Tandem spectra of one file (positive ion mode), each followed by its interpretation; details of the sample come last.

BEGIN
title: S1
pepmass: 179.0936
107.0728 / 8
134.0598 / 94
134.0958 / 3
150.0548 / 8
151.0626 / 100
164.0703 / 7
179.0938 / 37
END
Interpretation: Unknown. Retention time: 4.3 min.

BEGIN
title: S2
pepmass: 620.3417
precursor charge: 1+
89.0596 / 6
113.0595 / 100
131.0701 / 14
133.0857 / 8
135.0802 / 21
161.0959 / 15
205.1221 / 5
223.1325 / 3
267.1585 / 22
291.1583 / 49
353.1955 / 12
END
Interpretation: Ion C33H50NO10+, likely [M+NH4]+ of C33H46O10; structure open. Class: Benzene and substituted derivatives. Retention time: 5.3 min.
Peak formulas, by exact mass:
353.1955 C19H29O6+
291.1583 C17H23O4+
267.1585 C15H23O4+
205.1221 C13H17O2+
161.0959 C11H13O+
135.0802 C9H11O+
133.0857 C6H13O3+
131.0701 C6H11O3+
113.0595 C6H9O2+
89.0596 C4H9O2+

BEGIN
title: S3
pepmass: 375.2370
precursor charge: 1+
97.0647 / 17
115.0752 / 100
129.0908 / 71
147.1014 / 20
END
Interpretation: Ion C19H35O7+, likely [M+H]+ of C19H34O7; structure open. Retention time: 4.2 min.
Peak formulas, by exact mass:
147.1014 C7H15O3+
129.0908 C7H13O2+
115.0752 C6H11O2+
97.0647 C6H9O+

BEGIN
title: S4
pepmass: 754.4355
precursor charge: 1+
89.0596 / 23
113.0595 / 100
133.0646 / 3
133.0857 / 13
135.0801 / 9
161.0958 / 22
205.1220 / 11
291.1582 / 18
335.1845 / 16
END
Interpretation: Ion C39H64NO13+, likely [M+NH4]+ of C39H60O13; structure open. Retention time: 4.9 min.
Ranked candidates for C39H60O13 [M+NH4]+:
C=C(C)C(=O)OCCOCCOCCOc1ccc(C(C)(C)c2ccc(OCCOCCOCCOCCOCCOCCOCCO)cc2)cc1 (in silico), p=17%
other, p=83%
Peak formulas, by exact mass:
335.1845 C19H27O5+
291.1582 C17H23O4+
205.1220 C13H17O2+
161.0958 C11H13O+
135.0801 C9H11O+
133.0857 C6H13O3+
113.0595 C6H9O2+
89.0596 C4H9O2+

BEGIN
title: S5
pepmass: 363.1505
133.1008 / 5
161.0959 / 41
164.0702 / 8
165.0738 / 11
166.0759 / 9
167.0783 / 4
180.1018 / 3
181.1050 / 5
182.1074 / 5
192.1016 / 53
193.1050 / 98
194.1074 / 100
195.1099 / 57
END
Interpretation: Not annotated. Retention time: 5.1 min.

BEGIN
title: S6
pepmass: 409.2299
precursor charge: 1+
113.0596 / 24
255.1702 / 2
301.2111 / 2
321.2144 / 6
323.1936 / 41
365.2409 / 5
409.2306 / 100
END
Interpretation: Ion C19H34N2NaO6+, likely [M+Na]+ of C19H34N2O6; structure open. Class: Carboxylic acids and derivatives. Retention time: 4.5 min.
Peak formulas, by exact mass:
409.2306 precursor
365.2409 C18H34N2NaO4+ (CO2 lost)
323.1936 C15H28N2NaO4+ (C4H6O2 lost)
321.2144 C16H30N2NaO3+ (C3H4O3 lost)
301.2111 C15H29N2O4+ (C4H5NaO2 lost)
255.1702 C13H23N2O3+ (C6H11NaO3 lost)
113.0596 C6H9O2+

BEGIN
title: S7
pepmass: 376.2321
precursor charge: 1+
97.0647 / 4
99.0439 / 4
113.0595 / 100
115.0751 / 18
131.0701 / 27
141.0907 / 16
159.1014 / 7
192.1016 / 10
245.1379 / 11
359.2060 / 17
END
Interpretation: Tentative composition C18H34NO7+. Retention time: 4.4 min.
Peak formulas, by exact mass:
359.2060 C18H31O7+ (NH3 lost)
245.1379 C12H21O5+ (C6H13NO2 lost)
192.1016 C11H14NO2+ (C7H20O5 lost)
159.1014 C8H15O3+
141.0907 C8H13O2+
131.0701 C6H11O3+
115.0751 C6H11O2+
113.0595 C6H9O2+
97.0647 C6H9O+

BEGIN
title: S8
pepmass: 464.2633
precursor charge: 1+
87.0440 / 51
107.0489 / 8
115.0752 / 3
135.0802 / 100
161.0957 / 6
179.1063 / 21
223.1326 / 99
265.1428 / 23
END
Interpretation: Ion C25H38NO7+, likely [M+NH4]+ of C25H34O7; structure open. Class: Benzene and substituted derivatives. Retention time: 4.4 min.
Peak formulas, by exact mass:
265.1428 C15H21O4+ (C10H17NO3 lost)
223.1326 C13H19O3+
179.1063 C11H15O2+
161.0957 C11H13O+
135.0802 C9H11O+
107.0489 C7H7O+
87.0440 C4H7O2+

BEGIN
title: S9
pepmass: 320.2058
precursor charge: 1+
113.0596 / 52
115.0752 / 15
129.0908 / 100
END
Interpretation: Tentative composition C15H30NO6+. Retention time: 4.4 min.
Peak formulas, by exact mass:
129.0908 C7H13O2+ (C8H17NO4 lost)
115.0752 C6H11O2+
113.0596 C6H9O2+

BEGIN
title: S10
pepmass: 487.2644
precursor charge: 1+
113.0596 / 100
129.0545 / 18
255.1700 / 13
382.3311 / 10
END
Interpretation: Ion C23H39N2O9+, likely [M+H]+ of C23H38N2O9; structure open. Class: Carboxylic acids and derivatives. Retention time: 4.5 min.
Peak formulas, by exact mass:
255.1700 C13H23N2O3+
129.0545 C6H9O3+
113.0596 C6H9O2+

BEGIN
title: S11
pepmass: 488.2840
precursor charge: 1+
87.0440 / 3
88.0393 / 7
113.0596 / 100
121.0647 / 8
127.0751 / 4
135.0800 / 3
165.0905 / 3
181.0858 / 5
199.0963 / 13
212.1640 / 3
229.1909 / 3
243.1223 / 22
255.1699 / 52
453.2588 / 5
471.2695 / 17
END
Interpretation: Ion C24H42NO9+, likely [M+NH4]+ of C24H38O9; structure open. Retention time: 4.4 min.
Ranked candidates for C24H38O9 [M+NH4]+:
C=C(C)C(=O)OCCOCCOCCOCCOCCOCCOCCOc1ccccc1, p=35%
other, p=65%
Peak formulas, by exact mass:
243.1223 C12H19O5+
199.0963 C10H15O4+
181.0858 C10H13O3+
127.0751 C7H11O2+
121.0647 C8H9O+
113.0596 C6H9O2+

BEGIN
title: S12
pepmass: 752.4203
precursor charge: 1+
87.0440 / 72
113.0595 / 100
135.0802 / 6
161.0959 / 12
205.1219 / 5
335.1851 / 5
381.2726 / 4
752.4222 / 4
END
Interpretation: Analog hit: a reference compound | C=C(C)C(=O)OCCOCCOCCOCCOCCOc1ccc(C(C)(C)c2ccc(OCCOCCOCCOCCOCCOC(=O)C(=C)C)cc2)cc1 | [M+NH4]+ | delta -70.0419 | -C4H6O. (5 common, 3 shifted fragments) So [M+NH4]+ of C39H58O13. The scaffold is a hypothesis. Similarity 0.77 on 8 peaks. Retention time: 5.3 min.
Peak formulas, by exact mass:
752.4222 precursor
335.1851 C19H27O5+
205.1219 C13H17O2+
161.0959 C11H13O+
135.0802 C9H11O+
113.0595 C6H9O2+
87.0440 C4H7O2+

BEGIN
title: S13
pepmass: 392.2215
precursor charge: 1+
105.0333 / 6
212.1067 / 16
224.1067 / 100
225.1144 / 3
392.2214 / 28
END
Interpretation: The ion is C25H30NO3+. Class: Benzene and substituted derivatives. Retention time: 5.2 min.
Peak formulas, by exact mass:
392.2214 precursor
224.1067 C15H14NO+ (C10H16O2 lost)
212.1067 C14H14NO+ (C11H16O2 lost)
105.0333 C7H5O+

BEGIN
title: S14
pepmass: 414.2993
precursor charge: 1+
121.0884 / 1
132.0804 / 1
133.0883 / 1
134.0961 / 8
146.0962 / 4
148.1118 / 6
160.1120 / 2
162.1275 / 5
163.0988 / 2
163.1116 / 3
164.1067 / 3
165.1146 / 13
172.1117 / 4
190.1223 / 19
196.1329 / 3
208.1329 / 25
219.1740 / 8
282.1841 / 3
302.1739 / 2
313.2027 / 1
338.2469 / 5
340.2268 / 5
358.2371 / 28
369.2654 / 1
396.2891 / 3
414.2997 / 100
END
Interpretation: The ion is C26H40NO3+. Retention time: 4.4 min.
Peak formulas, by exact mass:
414.2997 precursor
396.2891 C26H38NO2+ (H2O lost)
358.2371 C22H32NO3+ (C4H8 lost)
340.2268 C22H30NO2+ (C4H10O lost)
338.2469 C23H32NO+ (C3H8O2 lost)
302.1739 C18H24NO3+ (C8H16 lost)
282.1841 C19H24NO+ (C7H16O2 lost)
219.1740 C15H23O+ (C11H17NO2 lost)
208.1329 C12H18NO2+
196.1329 C11H18NO2+
190.1223 C12H16NO+
172.1117 C12H14N+
165.1146 C10H15NO+•
164.1067 C10H14NO+
163.1116 C11H15O+
162.1275 C11H16N+
160.1120 C11H14N+
148.1118 C10H14N+
146.0962 C10H12N+
134.0961 C9H12N+

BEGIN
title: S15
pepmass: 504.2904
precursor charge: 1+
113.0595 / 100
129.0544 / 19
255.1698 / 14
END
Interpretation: Ion C23H42N3O9+, likely [M+NH4]+ of C23H38N2O9; structure open. Class: Carboxylic acids and derivatives. Retention time: 4.4 min.
Peak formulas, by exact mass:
255.1698 C13H23N2O3+
129.0544 C6H9O3+
113.0595 C6H9O2+

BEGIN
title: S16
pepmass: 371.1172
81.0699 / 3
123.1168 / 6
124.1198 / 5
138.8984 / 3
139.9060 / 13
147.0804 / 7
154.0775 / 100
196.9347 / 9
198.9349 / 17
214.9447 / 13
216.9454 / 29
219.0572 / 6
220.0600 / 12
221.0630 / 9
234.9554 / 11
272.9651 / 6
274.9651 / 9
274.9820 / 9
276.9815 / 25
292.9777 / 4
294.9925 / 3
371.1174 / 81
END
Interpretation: Unknown. Retention time: 5.2 min.

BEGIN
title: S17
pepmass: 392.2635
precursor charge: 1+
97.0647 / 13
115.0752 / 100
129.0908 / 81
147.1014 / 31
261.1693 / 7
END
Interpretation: Ion C19H38NO7+, likely [M+NH4]+ of C19H34O7; structure open. Retention time: 4.2 min.
Peak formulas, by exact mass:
261.1693 C13H25O5+ (C6H13NO2 lost)
147.1014 C7H15O3+
129.0908 C7H13O2+
115.0752 C6H11O2+
97.0647 C6H9O+

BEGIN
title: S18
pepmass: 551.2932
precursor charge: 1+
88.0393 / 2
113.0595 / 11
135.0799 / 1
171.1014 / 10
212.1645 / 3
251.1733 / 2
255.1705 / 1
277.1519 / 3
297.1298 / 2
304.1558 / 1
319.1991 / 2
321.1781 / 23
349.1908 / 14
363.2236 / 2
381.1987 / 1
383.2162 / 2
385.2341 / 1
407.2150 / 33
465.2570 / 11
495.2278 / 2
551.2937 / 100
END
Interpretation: Ion C26H44N2NaO9+, likely [M+Na]+ of C26H44N2O9; structure open. Class: Carboxylic acids and derivatives. Retention time: 4.7 min.
Peak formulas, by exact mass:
551.2937 precursor
465.2570 C22H38N2NaO7+ (C4H6O2 lost)
407.2150 C19H32N2NaO6+ (C7H12O3 lost)
383.2162 C19H31N2O6+ (C7H13NaO3 lost)
381.1987 C17H30N2NaO6+ (C9H14O3 lost)
363.2236 C18H32N2NaO4+ (C8H12O5 lost)
321.1781 C15H26N2NaO4+
319.1991 C16H28N2NaO3+
277.1519 C13H22N2NaO3+
255.1705 C13H23N2O3+
251.1733 C12H24N2NaO2+
212.1645 C12H22NO2+
171.1014 C9H15O3+
113.0595 C6H9O2+
88.0393 C3H6NO2+

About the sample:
Sample origin: Homo sapiens
Instrument: Q Exactive
Method: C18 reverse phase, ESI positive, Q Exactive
Extract: methanol-water (1:1)
Clinical group: no disease reported
Material: tooth powder
Title: phase2 1000 teeth
Tags: Teeth, Stains
